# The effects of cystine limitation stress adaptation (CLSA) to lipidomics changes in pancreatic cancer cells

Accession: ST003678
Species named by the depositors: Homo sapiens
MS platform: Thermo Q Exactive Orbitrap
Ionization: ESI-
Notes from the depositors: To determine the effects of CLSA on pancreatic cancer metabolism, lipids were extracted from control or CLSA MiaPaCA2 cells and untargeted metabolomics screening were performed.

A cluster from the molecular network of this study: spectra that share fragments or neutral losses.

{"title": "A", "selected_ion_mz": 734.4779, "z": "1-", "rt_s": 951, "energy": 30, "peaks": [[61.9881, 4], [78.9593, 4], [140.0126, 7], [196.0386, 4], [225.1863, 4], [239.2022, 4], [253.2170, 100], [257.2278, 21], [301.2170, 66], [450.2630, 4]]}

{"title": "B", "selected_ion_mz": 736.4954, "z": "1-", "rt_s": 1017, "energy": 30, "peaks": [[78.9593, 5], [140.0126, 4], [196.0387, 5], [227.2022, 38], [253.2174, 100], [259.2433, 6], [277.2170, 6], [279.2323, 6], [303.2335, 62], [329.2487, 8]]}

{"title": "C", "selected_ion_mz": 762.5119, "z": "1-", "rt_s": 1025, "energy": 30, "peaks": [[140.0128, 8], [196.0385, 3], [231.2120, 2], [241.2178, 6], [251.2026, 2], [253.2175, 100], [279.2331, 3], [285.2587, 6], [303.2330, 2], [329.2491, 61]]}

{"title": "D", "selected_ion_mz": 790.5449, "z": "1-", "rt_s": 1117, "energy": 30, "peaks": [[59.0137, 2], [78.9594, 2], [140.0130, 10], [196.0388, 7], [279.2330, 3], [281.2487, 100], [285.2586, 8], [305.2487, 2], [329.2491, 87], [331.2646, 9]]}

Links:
D - C: 28.0329 (+C2H4)
C - A: 28.0340 (+C2H4)
C - B: 26.0166 (+C2H2)

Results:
C: phosphatidylethanolamine; PE 16:1_22:5; C43H74NO8P; [M-H]-. Chain lengths come from the fragments; sn-positions and double-bond positions are open.
D: C45H77NO8P-; most likely C45H78NO8P as [M-H]-. No structure assigned. Likely class: Glycerophospholipids.
A: Lipid: PE 16:1_20:5 (C41H70NO8P, [M-H]-).
B: phosphatidylethanolamine; PE 16:1_20:4; C41H72NO8P; [M-H]-. Double-bond positions are not determined.
